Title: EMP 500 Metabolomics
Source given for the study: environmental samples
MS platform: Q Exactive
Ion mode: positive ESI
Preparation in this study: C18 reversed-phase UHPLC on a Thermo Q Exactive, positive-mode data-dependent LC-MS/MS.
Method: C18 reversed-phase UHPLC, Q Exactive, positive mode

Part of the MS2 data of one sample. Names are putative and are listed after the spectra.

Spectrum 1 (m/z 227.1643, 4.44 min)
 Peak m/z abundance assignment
  81.0700     100.0   C6H9+
  71.0495      74.1  C4H7O+
  93.0700      66.6   C7H9+
  67.0546      63.8   C5H7+
 149.1325      59.7 C11H17+ (C2H6O3 lost)
  69.0703      57.1   C5H9+
  95.0855      47.2  C7H11+
 135.1167      45.6 C10H15+ (C3H8O3 lost)
  83.0857      39.4  C6H11+
 107.0855      39.2  C8H11+
 121.1012      30.0  C9H13+
 159.1175      27.5 C12H15+ (CH8O3 lost)
  79.0545      26.6   C6H7+
  97.1013      25.6  C7H13+
Spectrum 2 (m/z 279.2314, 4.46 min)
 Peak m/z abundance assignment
  81.0701     100.0   C6H9+
  95.0856      95.0  C7H11+
  67.0546      66.7   C5H7+
 109.1012      38.0  C8H13+
 279.2343      34.8 C18H31O2+ precursor
 123.1169      23.1  C9H15+
 137.1326      17.0 C10H17+
  93.0699      15.7   C7H9+
  69.0702      14.1   C5H9+
 121.1012      14.0  C9H13+
 135.1168      13.9 C10H15+
 173.1326      13.6
 107.0855      13.4  C8H11+
  79.0545       9.5   C6H7+
Spectrum 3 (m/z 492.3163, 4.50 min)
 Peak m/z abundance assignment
 115.0755     100.0 C6H11O2+
  97.0649      99.1  C6H9O+
  69.0702      78.6   C5H9+
 129.0911      75.5 C7H13O2+
  83.0493      26.5  C5H7O+
 211.1330      19.2 C12H19O3+
 101.0598      14.8 C5H9O2+
 229.1435       9.3 C12H21O4+
 197.1173       8.6 C11H17O3+
 147.1018       7.4 C7H15O3+
 215.1279       6.9 C11H19O4+
  55.0547       6.4   C4H7+
 133.0860       6.3 C6H13O3+
 243.1591       5.8 C13H23O4+
Spectrum 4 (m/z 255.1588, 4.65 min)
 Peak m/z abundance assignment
 195.1381     100.0 C12H19O2+ (C2H4O2 lost)
 109.1013      17.7  C8H13+
 139.0754      12.5 C8H11O2+
 151.1483      11.4 C11H19+
 149.1326      11.1 C11H17+
 255.1587       9.9 C14H23O4+ precursor
  57.0703       9.0   C4H9+
 167.1432       7.6 C11H19O+ (C3H4O3 lost)
 137.0962       6.8 C9H13O+
  95.0856       6.3  C7H11+
 196.1414       4.9
 191.1432       4.7 C13H19O+ (CH2O2 + H2O lost)
 125.0962       4.5 C8H13O+
 135.0807       3.9
Spectrum 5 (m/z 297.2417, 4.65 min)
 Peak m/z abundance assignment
  95.0855     100.0  C7H11+
  81.0700      72.5   C6H9+
 109.1012      65.8  C8H13+
  67.0546      40.2   C5H7+
 279.2314      29.7 C18H31O2+ (H2O lost)
 123.1168      19.8  C9H15+
  85.1013       9.6  C6H13+
 121.1012       9.2  C9H13+
 113.0961       8.9 C7H13O+
  83.0856       8.3  C6H11+
  69.0702       8.0   C5H9+
  71.0858       7.1  C5H11+
  93.0699       7.0   C7H9+
 107.0855       6.7  C8H11+
Spectrum 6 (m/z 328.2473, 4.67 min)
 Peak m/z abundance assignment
 195.1381     100.0 C12H19O2+
 255.1591      67.7 C14H23O4+ (C4H11N lost)
  95.0856      15.4  C7H11+
 109.1013      13.7  C8H13+
  81.0700      13.1   C6H9+
  57.0704      10.2   C4H9+
 311.2213       9.5 C18H31O4+ (NH3 lost)
  69.0702       8.7   C5H9+
  71.0859       8.0  C5H11+
  67.0547       7.8   C5H7+
 277.2163       7.6
 149.1327       7.2 C11H17+
 125.0964       7.2 C8H13O+
 121.1012       7.2  C9H13+
Spectrum 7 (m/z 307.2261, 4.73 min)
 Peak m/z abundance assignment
 307.2290     100.0 C19H31O3+ precursor
 275.2002      78.5 C18H27O2+ (CH4O lost)
  95.0855      43.4  C7H11+
  81.0701      43.1   C6H9+
 137.0961      42.2 C9H13O+
 133.1012      32.0 C10H13+
 107.0855      29.2  C8H11+
 123.0805      27.6 C8H11O+
 151.1119      25.6 C10H15O+
  93.0699      25.1   C7H9+
 109.1013      24.7  C8H13+
  67.0546      24.3   C5H7+
 105.0700      24.3   C8H9+
 119.0855      21.1  C9H11+
Spectrum 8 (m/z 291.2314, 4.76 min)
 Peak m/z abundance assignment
  93.0699     100.0   C7H9+
 135.1169      84.8 C10H15+
 121.1012      75.0  C9H13+
 107.0855      69.6  C8H11+
 291.2303      63.2 C19H31O2+ precursor
  79.0544      55.3   C6H7+
  81.0700      51.7   C6H9+
 149.1326      48.8 C11H17+
  95.0856      43.7  C7H11+
  67.0546      29.4   C5H7+
 133.1011      24.5 C10H13+
 109.1012      23.7  C8H13+
 147.1169      18.5 C11H15+
 119.0855      18.4  C9H11+

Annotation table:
1 (227.1643): Ion formula C13H23O3+; adduct and structure open. Likely class: Fatty Acyls.
2 (279.2314): Ion formula C18H31O2+; adduct and structure open. Likely class: Fatty Acyls.
3 (492.3163): Ion C24H46NO9+, likely [M+NH4]+ of C24H42O9; structure open.
4 (255.1588): Ion formula C14H23O4+; adduct and structure open. Co-elutes with 6, which gives this ion as a fragment: possibly formed in the source.
5 (297.2417): Ion formula C18H33O3+; adduct and structure open.
6 (328.2473): Ion formula C18H34NO4+; adduct and structure open.
7 (307.2261): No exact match. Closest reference: FA 18:2;O3 ([M+H-2H2O]+ 293.2111), shifted by +14.0157 (+CH2). (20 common, 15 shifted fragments) That gives C19H31O3+. Probably one more CH2 (methylated form or homolog); the site is not known. The link is tentative.
8 (291.2314): Ion formula C19H31O2+; adduct and structure open. Likely class: Fatty Acyls.
